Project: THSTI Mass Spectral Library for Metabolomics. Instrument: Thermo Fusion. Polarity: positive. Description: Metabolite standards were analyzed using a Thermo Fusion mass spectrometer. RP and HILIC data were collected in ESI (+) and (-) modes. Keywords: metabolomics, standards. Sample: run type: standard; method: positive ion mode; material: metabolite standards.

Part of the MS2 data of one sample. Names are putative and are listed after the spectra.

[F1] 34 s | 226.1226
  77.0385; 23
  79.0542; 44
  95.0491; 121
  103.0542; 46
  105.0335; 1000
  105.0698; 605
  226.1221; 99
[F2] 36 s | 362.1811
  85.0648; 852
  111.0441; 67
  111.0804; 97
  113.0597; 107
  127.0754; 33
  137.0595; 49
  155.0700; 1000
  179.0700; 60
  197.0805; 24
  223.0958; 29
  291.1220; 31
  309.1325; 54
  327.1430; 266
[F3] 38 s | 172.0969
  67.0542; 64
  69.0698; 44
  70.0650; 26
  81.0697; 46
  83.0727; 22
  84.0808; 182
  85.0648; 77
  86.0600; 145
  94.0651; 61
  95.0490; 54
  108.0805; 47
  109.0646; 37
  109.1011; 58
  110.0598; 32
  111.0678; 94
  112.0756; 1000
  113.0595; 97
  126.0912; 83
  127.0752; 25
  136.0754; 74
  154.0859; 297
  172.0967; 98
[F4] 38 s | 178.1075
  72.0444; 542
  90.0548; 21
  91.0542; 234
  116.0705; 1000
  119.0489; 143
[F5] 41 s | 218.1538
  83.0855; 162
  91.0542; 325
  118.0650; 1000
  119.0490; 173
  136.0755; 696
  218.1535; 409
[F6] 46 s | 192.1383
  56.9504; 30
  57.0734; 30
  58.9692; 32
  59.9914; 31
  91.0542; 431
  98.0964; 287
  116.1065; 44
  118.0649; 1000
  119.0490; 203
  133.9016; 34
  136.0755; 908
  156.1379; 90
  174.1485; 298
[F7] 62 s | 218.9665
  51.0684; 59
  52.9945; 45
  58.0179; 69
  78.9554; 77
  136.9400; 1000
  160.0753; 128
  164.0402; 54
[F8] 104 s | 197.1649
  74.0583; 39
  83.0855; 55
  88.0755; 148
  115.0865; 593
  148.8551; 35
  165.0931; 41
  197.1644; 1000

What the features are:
F1 (226.1226): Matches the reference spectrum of N-phenethylbenzamide. Formula C15H15NO, ion [M+H]+, structure O=C(NCCc1ccccc1)c1ccccc1. Belongs to Benzene and substituted derivatives.
Peak assignments: m/z 77.0385 C6H5+ phenyl; m/z 79.0542 C6H7+ (*c1ccccc1); m/z 95.0491 C6H7O+; m/z 103.0542 C8H7+; m/z 105.0335 C7H5O+ benzoyl; m/z 105.0698 C8H9+ (*CCc1ccccc1); m/z 226.1221 C15H16NO+ (precursor)
F2 (362.1811): C16H28NO8+; most likely C16H24O8 as [M+NH4]+. No structure assigned.
Peak assignments: m/z 85.0648 C5H9O+; m/z 111.0441 C6H7O2+; m/z 111.0804 C7H11O+; m/z 113.0597 C6H9O2+; m/z 137.0595 C8H9O2+; m/z 155.0700 C8H11O3+; m/z 179.0700 C10H11O3+; m/z 309.1325 C16H21O6+ (2 H2O + NH3 lost); m/z 327.1430 C16H23O7+ (H2O + NH3 lost)
F3 (172.0969): C8H14NO3+; most likely C8H13NO3 as [M+H]+. No structure assigned.
Peak assignments: m/z 67.0542 C5H7+; m/z 69.0698 C5H9+; m/z 81.0697 C6H9+ (C2H5NO3 lost); m/z 84.0808 C5H10N+ (C3H4O3 lost); m/z 85.0648 C5H9O+ (C3H5NO2 lost); m/z 86.0600 C4H8NO+ (C4H6O2 lost); m/z 94.0651 C6H8N+ (C2H6O3 lost); m/z 95.0490 C6H7O+ (C2H7NO2 lost); m/z 108.0805 C7H10N+ (CH2O2 + H2O lost); m/z 112.0756 C6H10NO+ (C2H4O2 lost); m/z 113.0595 C6H9O2+ (C2H5NO lost); m/z 126.0912 C7H12NO+ (CH2O2 lost); m/z 136.0754 C8H10NO+ (2 H2O lost); m/z 154.0859 C8H12NO2+ (H2O lost); m/z 172.0967 C8H14NO3+ (precursor)
F4 (178.1075): Ion formula C7H16NO4+; adduct and structure open.
Peak assignments: m/z 72.0444 C3H6NO+; m/z 116.0705 C5H10NO2+ (C2H6O2 lost)
F5 (218.1538): C14H20NO+; most likely C14H19NO as [M+H]+. No structure assigned.
Peak assignments: m/z 83.0855 C6H11+; m/z 91.0542 C7H7+; m/z 118.0650 C8H8N+; m/z 119.0490 C8H7O+ (C6H13N lost); m/z 136.0755 C8H10NO+ (C6H10 lost); m/z 218.1535 C14H20NO+ (precursor)
Structure candidates for C14H19NO [M+H]+, most likely first: 2-(cyclohexylamino)-1-phenylethanone, O=C(CNC1CCCCC1)c1ccccc1: 35%; not listed: 65%
F6 (192.1383): C12H18NO+; most likely C12H17NO as [M+H]+. No structure assigned.
Peak assignments: m/z 91.0542 C7H7+; m/z 98.0964 C6H12N+ (C6H6O lost); m/z 116.1065 C6H14NO+ (C6H4 lost); m/z 118.0649 C8H8N+ (C4H10O lost); m/z 119.0490 C8H7O+ (C4H11N lost); m/z 136.0755 C8H10NO+ (C4H8 lost)
Structure candidates for C12H17NO [M+H]+, most likely first: 2-(tert-butylamino)-1-phenylethanone, CC(C)(C)NCC(=O)c1ccccc1: 50%; not listed: 50%
F7 (218.9665): Unknown.
F8 (197.1649): C11H21N2O+; most likely C11H20N2O as [M+H]+. No structure assigned.
Peak assignments: m/z 83.0855 C6H11+; m/z 88.0755 C4H10NO+; m/z 115.0865 C5H11N2O+ (C6H10 lost); m/z 197.1644 C11H21N2O+ (precursor)
